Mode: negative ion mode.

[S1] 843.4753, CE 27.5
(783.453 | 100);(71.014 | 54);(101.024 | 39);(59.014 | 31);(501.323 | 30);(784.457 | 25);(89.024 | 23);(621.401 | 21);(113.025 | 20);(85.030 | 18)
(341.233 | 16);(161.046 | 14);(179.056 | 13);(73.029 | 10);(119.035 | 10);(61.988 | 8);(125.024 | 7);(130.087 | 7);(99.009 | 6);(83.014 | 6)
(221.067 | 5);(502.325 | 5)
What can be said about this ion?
Main product ions: 783.453 C41H67O14-, 501.323 C30H45O6-, 101.024 C4H5O3-, 89.024 C3H5O3-, 71.014 C3H3O2-, 59.014 C2H3O2-. The ion is C43H71O16-. Likely class: Steroids and steroid derivatives.

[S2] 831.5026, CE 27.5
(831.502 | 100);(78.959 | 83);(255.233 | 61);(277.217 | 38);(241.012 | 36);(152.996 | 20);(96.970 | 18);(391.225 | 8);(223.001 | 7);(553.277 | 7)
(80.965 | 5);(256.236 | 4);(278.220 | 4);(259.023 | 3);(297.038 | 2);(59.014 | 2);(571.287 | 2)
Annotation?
Fragment formulas: 277.217 C18H29O2-, 255.233 C16H31O2-, 78.959 O3P-. [M-H]- of PI 16:0_18:3, C43H77O13P (rule-based lipid annotation).

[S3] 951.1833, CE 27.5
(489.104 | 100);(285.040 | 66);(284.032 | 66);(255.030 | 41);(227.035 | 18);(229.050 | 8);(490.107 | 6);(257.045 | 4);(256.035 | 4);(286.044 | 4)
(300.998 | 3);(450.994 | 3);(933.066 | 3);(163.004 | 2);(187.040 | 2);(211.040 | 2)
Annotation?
Assigned ions: 489.104 C23H21O12-, 285.040 C15H9O6-. The ion is C44H39O24-. Likely class: Flavonoids.
Structure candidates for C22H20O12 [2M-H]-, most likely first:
  O=C(O)CC1OC(Oc2c(-c3ccc(O)cc3)oc3cc(O)cc(O)c3c2=O)C(O)C(O)C1O 0.10
  other 0.90

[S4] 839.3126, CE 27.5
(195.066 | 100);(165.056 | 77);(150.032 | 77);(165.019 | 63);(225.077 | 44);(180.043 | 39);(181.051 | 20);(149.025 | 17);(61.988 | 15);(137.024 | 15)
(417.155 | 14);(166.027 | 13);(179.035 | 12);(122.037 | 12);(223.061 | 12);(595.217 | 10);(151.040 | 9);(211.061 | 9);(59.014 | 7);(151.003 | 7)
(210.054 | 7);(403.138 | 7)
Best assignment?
Assigned ions: 225.077 C11H13O5-, 195.066 C10H11O4-, 181.051 C9H9O4-, 165.056 C9H9O3-, 165.019 C8H5O4-, 149.025 C8H5O3-. The ion is C43H51O17-. Likely class: Furanoid lignans.

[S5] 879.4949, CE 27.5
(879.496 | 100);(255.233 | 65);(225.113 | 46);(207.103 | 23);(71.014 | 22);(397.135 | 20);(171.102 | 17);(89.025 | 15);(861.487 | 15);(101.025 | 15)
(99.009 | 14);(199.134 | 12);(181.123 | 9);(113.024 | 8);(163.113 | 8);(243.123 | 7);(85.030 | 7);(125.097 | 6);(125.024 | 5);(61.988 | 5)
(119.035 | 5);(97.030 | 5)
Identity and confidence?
Peaks explained: 255.233 C16H31O2-, 225.113 C12H17O4-, 207.103 C12H15O3-, 71.014 C3H3O2-. C43H75O18-; most likely C43H76O18 as [M-H]-. No structure assigned.

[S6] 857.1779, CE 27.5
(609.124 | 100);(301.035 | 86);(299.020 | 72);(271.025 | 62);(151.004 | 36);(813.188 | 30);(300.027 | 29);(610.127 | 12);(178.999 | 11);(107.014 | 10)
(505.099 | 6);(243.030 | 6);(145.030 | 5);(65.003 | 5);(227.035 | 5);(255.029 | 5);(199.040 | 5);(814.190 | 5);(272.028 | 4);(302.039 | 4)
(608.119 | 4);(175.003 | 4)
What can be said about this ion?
Fragment formulas: 813.188 C38H37O20-, 609.124 C30H25O14-, 505.099 C23H21O13-, 301.035 C15H9O7-, 243.030 C13H7O5-, 145.030 C9H5O2-. C39H37O22-; most likely C39H38O22 as [M-H]-. No structure assigned. Likely class: Flavonoids.
Structure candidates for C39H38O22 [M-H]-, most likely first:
  O=C(O)CC(=O)OCC1OC(Oc2cc(O)c3c(=O)c(OC4OC(COC(=O)C=Cc5ccc(O)cc5)C(O)C(O)C4O)c(-c4ccc(O)c(O)c4)oc3c2)C(O)C(O)C1O (in silico) 0.05
  O=C(O)CC(=O)OCC1OC(Oc2c(-c3ccc(O)c(O)c3)oc3cc(OC4OC(COC(=O)C=Cc5ccc(O)cc5)C(O)C(O)C4O)cc(O)c3c2=O)C(O)C(O)C1O (in silico) 0.05
  O=C(O)CC(=O)OCC1OC(Oc2c(-c3ccc(O)c(OC4OC(COC(=O)C=Cc5ccc(O)cc5)C(O)C(O)C4O)c3)oc3cc(O)cc(O)c3c2=O)C(O)C(O)C1O (in silico) 0.04
  O=C(O)CC(=O)OCC1OC(Oc2cc(=O)cc3oc(-c4cc(O)c(O)c(O)c4)c(OC4OC(COC(=O)C=Cc5ccc(O)cc5)C(O)C(O)C4O)cc2-3)C(O)C(O)C1O 0.04
  other 0.82

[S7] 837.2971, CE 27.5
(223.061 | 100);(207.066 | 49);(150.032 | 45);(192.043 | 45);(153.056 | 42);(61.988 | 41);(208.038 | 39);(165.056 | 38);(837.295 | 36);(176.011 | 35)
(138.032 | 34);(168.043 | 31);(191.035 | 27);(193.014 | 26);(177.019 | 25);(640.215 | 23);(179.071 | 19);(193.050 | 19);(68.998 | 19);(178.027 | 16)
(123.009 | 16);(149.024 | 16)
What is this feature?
The ion is C43H49O17-.

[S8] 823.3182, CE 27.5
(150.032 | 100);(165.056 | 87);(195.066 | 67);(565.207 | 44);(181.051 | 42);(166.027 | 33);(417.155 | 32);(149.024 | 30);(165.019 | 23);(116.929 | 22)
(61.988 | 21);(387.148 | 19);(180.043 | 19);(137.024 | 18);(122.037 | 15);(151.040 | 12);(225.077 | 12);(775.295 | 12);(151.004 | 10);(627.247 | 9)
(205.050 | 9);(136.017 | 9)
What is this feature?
Assigned ions: 565.207 C31H33O10-, 195.066 C10H11O4-, 181.051 C9H9O4-, 165.056 C9H9O3-, 165.019 C8H5O4-, 149.024 C8H5O3-. The ion is C43H51O16-.

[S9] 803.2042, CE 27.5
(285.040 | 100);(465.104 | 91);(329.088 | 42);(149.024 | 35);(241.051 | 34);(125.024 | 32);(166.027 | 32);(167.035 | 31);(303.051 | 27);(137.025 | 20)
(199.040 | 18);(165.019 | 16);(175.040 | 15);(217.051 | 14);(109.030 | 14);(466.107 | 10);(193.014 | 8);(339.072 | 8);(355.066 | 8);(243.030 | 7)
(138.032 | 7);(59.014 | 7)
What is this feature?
The ion is C37H39O20-.

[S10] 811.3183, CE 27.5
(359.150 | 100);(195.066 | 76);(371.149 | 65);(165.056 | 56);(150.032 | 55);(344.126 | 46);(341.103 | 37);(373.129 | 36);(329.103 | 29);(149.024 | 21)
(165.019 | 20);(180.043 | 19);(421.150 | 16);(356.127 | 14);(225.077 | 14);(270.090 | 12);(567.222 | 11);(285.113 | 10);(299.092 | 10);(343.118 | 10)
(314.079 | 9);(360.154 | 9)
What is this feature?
Fragment formulas: 373.129 C20H21O7-, 371.149 C21H23O6-, 359.150 C20H23O6-, 341.103 C19H17O6-, 195.066 C10H11O4-, 165.056 C9H9O3-. C42H51O16-; most likely C42H52O16 as [M-H]-. No structure assigned.
Structure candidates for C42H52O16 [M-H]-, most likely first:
  COc1cc(C(O)C(CO)Oc2c(OC)cc(C(O)C(CO)Oc3c(OC)cc(C4Oc5c(OC)cc(CCCO)cc5C4CO)cc3OC)cc2OC)ccc1O (in silico) 0.11
  other 0.89

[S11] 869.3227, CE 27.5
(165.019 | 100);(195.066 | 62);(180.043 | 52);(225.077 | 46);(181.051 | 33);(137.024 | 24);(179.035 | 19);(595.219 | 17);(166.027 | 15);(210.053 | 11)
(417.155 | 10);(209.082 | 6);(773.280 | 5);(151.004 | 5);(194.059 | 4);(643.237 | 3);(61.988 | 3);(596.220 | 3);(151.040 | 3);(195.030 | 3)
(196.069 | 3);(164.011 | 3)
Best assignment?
C44H53O18-; most likely C44H54O18 as [M-H]-. No structure assigned. Likely class: Furanoid lignans.
Structure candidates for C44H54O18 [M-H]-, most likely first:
  COc1cc(C(O)C(CO)Oc2c(OC)cc(C3OCC4C(c5cc(OC)c(OC(CO)C(O)c6cc(OC)c(O)c(OC)c6)c(OC)c5)OCC34)cc2OC)cc(OC)c1O (in silico) 0.11
  other 0.89

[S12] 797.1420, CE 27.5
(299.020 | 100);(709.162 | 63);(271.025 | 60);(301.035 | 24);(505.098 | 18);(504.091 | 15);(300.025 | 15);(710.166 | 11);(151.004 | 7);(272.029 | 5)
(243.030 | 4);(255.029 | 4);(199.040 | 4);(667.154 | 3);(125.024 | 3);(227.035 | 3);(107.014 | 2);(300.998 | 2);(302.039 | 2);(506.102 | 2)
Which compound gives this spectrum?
Fragments: 709.162 C31H33O19-, 505.098 C23H21O13-, 243.030 C13H7O5-. C33H33O23-; most likely C33H34O23 as [M-H]-. No structure assigned. Likely class: Flavonoids.
Structure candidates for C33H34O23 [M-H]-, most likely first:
  O=C(O)CC(=O)OCC1OC(Oc2cc(O)c3c(=O)c(OC4OC(COC(=O)CC(=O)O)C(O)C(O)C4O)c(-c4ccc(O)c(O)c4)oc3c2)C(O)C(O)C1O (in silico) 0.15
  O=C(O)CC(=O)OCC1OC(Oc2cc(=O)cc3oc(-c4cc(O)c(O)c(O)c4)c(OC4OC(COC(=O)CC(=O)O)C(O)C(O)C4O)cc2-3)C(O)C(O)C1O 0.12
  other 0.73

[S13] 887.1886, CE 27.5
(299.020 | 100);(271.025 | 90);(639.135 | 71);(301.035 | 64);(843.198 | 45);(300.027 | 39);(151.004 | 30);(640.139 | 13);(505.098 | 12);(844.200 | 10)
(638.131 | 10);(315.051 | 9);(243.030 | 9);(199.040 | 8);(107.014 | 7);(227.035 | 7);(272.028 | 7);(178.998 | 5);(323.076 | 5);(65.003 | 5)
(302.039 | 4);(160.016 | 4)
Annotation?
Fragment formulas: 639.135 C31H27O15-, 301.035 C15H9O7-. C40H39O23-; most likely C40H40O23 as [M-H]-. No structure assigned. Likely class: Flavonoids.

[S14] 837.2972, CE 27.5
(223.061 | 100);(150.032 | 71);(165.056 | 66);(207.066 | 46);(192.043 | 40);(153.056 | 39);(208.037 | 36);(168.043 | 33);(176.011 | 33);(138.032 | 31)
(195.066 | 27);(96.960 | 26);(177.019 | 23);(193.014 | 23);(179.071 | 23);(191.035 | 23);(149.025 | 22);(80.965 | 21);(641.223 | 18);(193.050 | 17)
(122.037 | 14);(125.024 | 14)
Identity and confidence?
Fragment formulas: 223.061 C11H11O5-, 207.066 C11H11O4-, 165.056 C9H9O3-, 153.056 C8H9O3-. The ion is C43H49O17-.

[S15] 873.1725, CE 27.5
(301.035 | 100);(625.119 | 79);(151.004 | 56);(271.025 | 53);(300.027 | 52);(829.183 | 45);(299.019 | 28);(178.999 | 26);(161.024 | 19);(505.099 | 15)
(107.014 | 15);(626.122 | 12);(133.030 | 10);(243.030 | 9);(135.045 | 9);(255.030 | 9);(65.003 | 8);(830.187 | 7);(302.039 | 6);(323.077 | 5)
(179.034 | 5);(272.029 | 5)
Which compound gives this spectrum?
Fragments: 829.183 C38H37O21-, 625.119 C30H25O15-, 505.099 C23H21O13-, 301.035 C15H9O7-, 161.024 C9H5O3-, 133.030 C8H5O2-. C39H37O23-; most likely C39H38O23 as [M-H]-. No structure assigned. Likely class: Flavonoids.

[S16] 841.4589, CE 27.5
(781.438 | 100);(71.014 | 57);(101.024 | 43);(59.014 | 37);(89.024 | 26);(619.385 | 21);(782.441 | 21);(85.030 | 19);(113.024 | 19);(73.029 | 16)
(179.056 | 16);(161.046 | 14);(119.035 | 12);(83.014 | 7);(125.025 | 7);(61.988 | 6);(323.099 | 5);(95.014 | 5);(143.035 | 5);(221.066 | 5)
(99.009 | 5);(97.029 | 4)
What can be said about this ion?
Assigned ions: 781.438 C41H65O14-, 101.024 C4H5O3-, 71.014 C3H3O2-, 59.014 C2H3O2-. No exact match. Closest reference: a known compound, CC(=O)OCC1OC(OC2CCC34CC35CC(O)C3(C)C(C(C)CCC=C(C)C(=O)O)C(O)CC3(C)C5CCC4C2(C)C)C(O)C(O)C1OC1OCC(O)C(O)C1O ([M-H]- 823.4485), shifted by +18.0106 (+H2O). 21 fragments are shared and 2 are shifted. That gives C43H69O16-. Suggests water added: a hydrated form, or a less dehydrated ion of the same compound. The formula is firmer than the structure.

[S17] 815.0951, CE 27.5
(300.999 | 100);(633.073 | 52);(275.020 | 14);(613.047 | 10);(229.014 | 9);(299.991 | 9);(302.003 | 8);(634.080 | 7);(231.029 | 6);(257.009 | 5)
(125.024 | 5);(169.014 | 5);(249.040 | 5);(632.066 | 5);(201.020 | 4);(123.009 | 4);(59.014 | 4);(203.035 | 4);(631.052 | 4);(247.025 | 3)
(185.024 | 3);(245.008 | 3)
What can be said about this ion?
Main product ions: 633.073 C27H21O18-, 275.020 C13H7O7-. C35H27O23-; most likely C35H28O23 as [M-H]-. No structure assigned. Likely class: Tannins.

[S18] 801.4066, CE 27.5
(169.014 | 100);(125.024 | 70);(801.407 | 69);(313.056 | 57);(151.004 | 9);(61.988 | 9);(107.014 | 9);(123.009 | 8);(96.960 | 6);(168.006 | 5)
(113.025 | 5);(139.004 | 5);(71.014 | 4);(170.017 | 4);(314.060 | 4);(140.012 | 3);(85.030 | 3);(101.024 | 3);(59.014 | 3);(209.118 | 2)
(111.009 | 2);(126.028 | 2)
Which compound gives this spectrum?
Fragment formulas: 169.014 C7H5O5-, 125.024 C6H5O3-. C43H61O14-; most likely C43H62O14 as [M-H]-. No structure assigned.

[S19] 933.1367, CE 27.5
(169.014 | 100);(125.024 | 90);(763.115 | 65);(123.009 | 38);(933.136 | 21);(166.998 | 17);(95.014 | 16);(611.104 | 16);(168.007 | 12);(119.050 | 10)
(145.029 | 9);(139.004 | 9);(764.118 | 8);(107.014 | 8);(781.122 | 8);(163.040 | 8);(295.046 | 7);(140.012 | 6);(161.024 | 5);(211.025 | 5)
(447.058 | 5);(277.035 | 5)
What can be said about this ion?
Peaks explained: 169.014 C7H5O5-, 125.024 C6H5O3-. The ion is C43H33O24-.

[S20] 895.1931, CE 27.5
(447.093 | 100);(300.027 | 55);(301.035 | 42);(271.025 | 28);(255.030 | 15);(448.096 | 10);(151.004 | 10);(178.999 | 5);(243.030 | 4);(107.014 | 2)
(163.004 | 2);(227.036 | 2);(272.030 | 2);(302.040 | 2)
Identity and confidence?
Fragment formulas: 447.093 C21H19O11-, 301.035 C15H9O7-, 243.030 C13H7O5-. The ion is C42H39O22-. Likely class: Flavonoids.

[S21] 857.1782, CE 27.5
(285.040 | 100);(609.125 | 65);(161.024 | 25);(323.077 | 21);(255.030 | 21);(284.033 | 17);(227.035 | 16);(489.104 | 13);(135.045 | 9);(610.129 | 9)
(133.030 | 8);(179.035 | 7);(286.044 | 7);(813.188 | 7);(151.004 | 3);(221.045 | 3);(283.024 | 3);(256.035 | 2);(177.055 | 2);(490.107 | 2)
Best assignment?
Main product ions: 609.125 C30H25O14-, 323.077 C15H15O8-, 285.040 C15H9O6-, 161.024 C9H5O3-. C39H37O22-; most likely C39H38O22 as [M-H]-. No structure assigned.
Structure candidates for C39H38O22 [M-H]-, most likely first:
  O=C(O)CC(=O)OCC1OC(Oc2cc3c(=O)cc(O)cc-3oc2-c2ccc(O)c(OC3OC(COC(=O)C=Cc4ccc(O)c(O)c4)C(O)C(O)C3O)c2)C(O)C(O)C1O 0.16
  O=C(O)CC(=O)OCC1OC(Oc2cc(O)c3c(=O)c(OC4OC(COC(=O)C=Cc5ccc(O)c(O)c5)C(O)C(O)C4O)c(-c4ccc(O)cc4)oc3c2)C(O)C(O)C1O (in silico) 0.03
  other 0.81

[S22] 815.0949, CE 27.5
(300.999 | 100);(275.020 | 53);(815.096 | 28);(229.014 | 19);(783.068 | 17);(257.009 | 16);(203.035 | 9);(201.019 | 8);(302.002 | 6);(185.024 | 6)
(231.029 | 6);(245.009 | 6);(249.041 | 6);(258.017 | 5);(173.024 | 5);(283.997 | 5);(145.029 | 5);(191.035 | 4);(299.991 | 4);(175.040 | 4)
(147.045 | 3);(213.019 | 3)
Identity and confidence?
Peaks explained: 783.068 C34H23O22-, 275.020 C13H7O7-, 231.029 C12H7O5-, 203.035 C11H7O4-. C35H27O23-; most likely C35H28O23 as [M-H]-. No structure assigned. Likely class: Tannins.

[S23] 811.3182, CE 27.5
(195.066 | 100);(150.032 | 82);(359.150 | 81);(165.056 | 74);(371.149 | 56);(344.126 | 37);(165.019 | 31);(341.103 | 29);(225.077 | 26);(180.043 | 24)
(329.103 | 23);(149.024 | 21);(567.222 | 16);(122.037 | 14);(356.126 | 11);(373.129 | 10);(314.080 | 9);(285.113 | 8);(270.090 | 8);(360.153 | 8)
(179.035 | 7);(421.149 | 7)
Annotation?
Peaks explained: 359.150 C20H23O6-, 195.066 C10H11O4-. C42H51O16-; most likely C42H52O16 as [M-H]-. No structure assigned.
Structure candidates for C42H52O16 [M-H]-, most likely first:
  COc1cc(C(O)C(CO)Oc2c(OC)cc(C(O)C(CO)Oc3c(OC)cc(C4Oc5c(OC)cc(CCCO)cc5C4CO)cc3OC)cc2OC)ccc1O (in silico) 0.11
  other 0.89

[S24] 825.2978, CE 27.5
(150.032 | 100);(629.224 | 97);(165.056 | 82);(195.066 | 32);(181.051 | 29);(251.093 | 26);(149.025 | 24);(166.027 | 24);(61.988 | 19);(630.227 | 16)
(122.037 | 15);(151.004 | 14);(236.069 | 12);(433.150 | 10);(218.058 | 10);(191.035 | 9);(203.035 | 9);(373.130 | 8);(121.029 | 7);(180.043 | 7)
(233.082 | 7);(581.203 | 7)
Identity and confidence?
Fragment formulas: 629.224 C32H37O13-, 251.093 C13H15O5-, 195.066 C10H11O4-, 181.051 C9H9O4-, 165.056 C9H9O3-, 149.025 C8H5O3-. The ion is C42H49O17-.

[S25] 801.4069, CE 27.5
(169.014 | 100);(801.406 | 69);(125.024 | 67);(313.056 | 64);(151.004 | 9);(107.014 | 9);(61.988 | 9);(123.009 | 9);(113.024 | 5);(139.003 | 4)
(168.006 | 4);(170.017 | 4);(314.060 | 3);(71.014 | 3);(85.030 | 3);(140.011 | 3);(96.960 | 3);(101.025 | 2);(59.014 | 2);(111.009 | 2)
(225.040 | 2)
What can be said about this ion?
Fragments: 169.014 C7H5O5-, 125.024 C6H5O3-. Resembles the [M-H]- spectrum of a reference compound (CC1(C)CCC2(C(=O)O)CCC3(C)C(=CCC4C5(C)CC(O)C(OC6OC(COC(=O)c7cc(O)c(O)c(O)c7)C(O)C(O)C6O)C(C)(CO)C5CCC43C)C2C1O, m/z 817.4016); the precursor differs by -O. (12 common, 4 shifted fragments) That gives C43H62O14 ([M-H]-). The link is tentative. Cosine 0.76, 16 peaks.

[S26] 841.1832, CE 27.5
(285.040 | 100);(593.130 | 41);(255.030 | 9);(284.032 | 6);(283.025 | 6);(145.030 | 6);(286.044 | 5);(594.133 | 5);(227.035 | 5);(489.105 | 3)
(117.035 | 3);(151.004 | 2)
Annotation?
C39H37O21-; most likely C39H38O21 as [M-H]-. No structure assigned. Likely class: Flavonoids.
Structure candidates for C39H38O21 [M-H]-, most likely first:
  O=C(O)CC(=O)OCC1OC(Oc2cc(O)c3c(=O)c(OC4OC(COC(=O)C=Cc5ccc(O)cc5)C(O)C(O)C4O)c(-c4ccc(O)cc4)oc3c2)C(O)C(O)C1O (in silico) 0.11
  O=C(O)CC(=O)OCC1OC(Oc2cc(=O)cc3oc(-c4ccc(O)c(O)c4)c(OC4OC(COC(=O)C=Cc5ccc(O)cc5)C(O)C(O)C4O)cc2-3)C(O)C(O)C1O 0.06
  O=C(O)CC(=O)OCC1OC(Oc2cc(O)c3c(=O)c(OC4OC(CO)C(O)C(O)C4OC(=O)C=Cc4ccc(O)cc4)c(-c4ccc(O)cc4)oc3c2)C(O)C(O)C1O (in silico) 0.05
  other 0.78

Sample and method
Study organism: Rosa multiflora
Mass spectrometer: Q Exactive
Project: Reference metabolome of Rosa multiflora, several tissues, redundant spectra removed
